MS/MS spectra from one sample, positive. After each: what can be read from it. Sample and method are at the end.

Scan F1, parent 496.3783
(74.0970 100) <C4H12N+> / (81.0704 51) <C6H9+> / (95.0859 49) <C7H11+> / (107.0858 47) <C8H11+> / (109.1015 68) <C8H13+> / (121.1013 51) / (133.1012 60) / (135.1168 39) / (173.1325 62) <C13H17+> / (187.1117 40) <C13H15O+>
Result: Ion formula C32H50NO3+; adduct and structure open. Class: Prenol lipids. tR 9.9 min.

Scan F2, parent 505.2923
(74.0970 30) / (79.0548 18) <C6H7+> / (93.0703 39) <C7H9+> / (107.0858 30) <C8H11+> / (135.1168 100) / (152.1433 58) / (187.1117 40) <C13H15O+> / (194.1539 30) / (315.1951 33) <C20H27O3+> / (505.2872 43) <C30H42NaO5+ (precursor)>
Result: Ion formula C30H42NaO5+; adduct and structure open. Another ion of the same compound would help confirm this. tR 10.0 min.

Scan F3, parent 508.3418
(74.0970 18) <C4H12N+> / (79.0547 18) <C6H7+> / (93.0702 42) <C7H9+> / (107.0857 29) <C8H11+> / (135.1167 100) / (136.1201 11) / (152.1432 49) <C10H18N+> / (187.1116 38) <C13H15O+> / (194.1537 26) <C12H20NO+> / (315.1950 30) <C20H27O3+>
Result: Ion formula C32H46NO4+; adduct and structure open. Another ion of the same compound would help confirm this. tR 10.0 min.

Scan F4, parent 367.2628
(69.0705 12) <C5H9+> / (81.0704 17) <C6H9+> / (95.0859 19) <C7H11+> / (107.0857 12) <C8H11+> / (109.1014 16) <C8H13+> / (119.0856 12) <C9H11+> / (133.1012 15) / (161.0960 17) <C11H13O+> / (175.1117 11) <C12H15O+> / (367.2628 100) <C25H35O2+ (precursor)>
Result: Ion formula C25H35O2+; adduct and structure open. tR 10.0 min.

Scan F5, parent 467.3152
(74.0970 48) / (95.0859 53) <C7H11+> / (107.0858 47) <C8H11+> / (109.1014 100) <C8H13+> / (133.1011 67) / (147.1167 63) <C11H15+> / (187.1116 51) <C13H15O+> / (253.1947 45) <C19H25+> / (255.1743 60) <C18H23O+> / (367.2630 51) <C25H35O2+>
Result: Ion formula C30H43O4+; adduct and structure open. tR 10.0 min.

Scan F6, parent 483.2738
(74.0970 44) / (91.0546 26) <C7H7+> / (93.0703 65) <C7H9+> / (95.0859 46) <C7H11+> / (107.0858 32) <C8H11+> / (109.1014 27) <C8H13+> / (121.1013 26) / (133.1011 39) / (135.1167 33) / (147.1167 100) <C11H15+>
Result: Ion formula C29H39O6+; adduct and structure open. Another ion of the same compound would help confirm this. tR 10.0 min.

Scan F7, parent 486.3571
(74.0970 100) / (81.0704 31) <C6H9+> / (95.0859 35) <C7H11+> / (107.0858 27) <C8H11+> / (109.1014 43) <C8H13+> / (121.1013 31) / (123.1169 28) <C9H15+> / (133.1012 37) / (135.1167 28) / (147.1166 31) <C11H15+>
Result: Ion formula C30H48NO4+; adduct and structure open. tR 10.0 min.

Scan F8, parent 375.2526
(57.0705 24) <C4H9+> / (67.0548 35) <C5H7+> / (81.0704 95) <C6H9+> / (95.0495 21) <C6H7O+> / (95.0859 46) <C7H11+> / (107.0858 20) <C8H11+> / (109.0649 23) <C7H9O+> / (109.1014 37) <C8H13+> / (123.1169 100) <C9H15+> / (151.1116 55) <C10H15O+>
Result: Ion formula C23H35O4+; adduct and structure open. tR 10.0 min.

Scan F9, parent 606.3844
(57.0705 12) <C4H9+> / (69.0705 48) <C5H9+> / (74.0970 100) / (87.0809 63) <C5H11O+> / (95.0860 13) <C7H11+> / (109.1013 13) <C8H13+> / (132.1020 11) / (133.0858 25) / (173.1530 23) <C10H21O2+> / (493.3326 12)
Result: Ion formula C30H56NO11+; adduct and structure open. Class: Peptidomimetics. tR 10.0 min.

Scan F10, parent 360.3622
(58.0658 48) <C3H8N+> / (81.0703 2) / (90.9771 5) / (91.0547 100) <C7H7+> / (92.0580 8) / (95.0860 2) / (133.1010 2) / (268.2997 37) <C18H38N+> / (269.3029 8) / (360.3620 93) <C25H46N+ (precursor)>
Result: [M]+ of C25H46N: Cetalkonium, CCCCCCCCCCCCCCCC[N+](C)(C)Cc1ccccc1, or an isomer much like it. Class: Benzene and substituted derivatives. tR 10.1 min.
Candidates for C25H46N [M]+, with the chance of each: Cetalkonium, CCCCCCCCCCCCCCCC[N+](C)(C)Cc1ccccc1 0.95; other 0.05

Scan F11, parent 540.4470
(57.0706 10) <C4H9+> / (74.0970 72) / (88.0761 6) / (89.0602 100) / (90.0636 4) / (133.0859 53) / (134.0894 4) / (177.1121 12) / (327.2014 6) <C14H31O8+> / (338.3412 7)
Result: Ion formula C28H62NO8+; adduct and structure open. Class: Organooxygen compounds. tR 10.1 min.

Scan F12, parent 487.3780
(74.0970 43) / (95.0858 20) <C7H11+> / (105.0703 24) <C8H9+> / (109.1013 19) <C8H13+> / (121.1013 100) / (123.1169 33) <C9H15+> / (147.1168 47) <C11H15+> / (153.1276 25) <C10H17O+> / (437.3412 40) <C30H45O2+> / (438.3433 16)
Result: Ion formula C31H51O4+; adduct and structure open. tR 10.1 min.

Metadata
Source given for the study: environmental samples
Acquired on: Q Exactive HF
Preparation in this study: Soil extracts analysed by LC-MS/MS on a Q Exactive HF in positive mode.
Method: positive mode LC-MS/MS, Q Exactive HF
Material: forest soil
Setting: forest
Title: Tuebingen Forest Soil Meta-Metabolome
MassIVE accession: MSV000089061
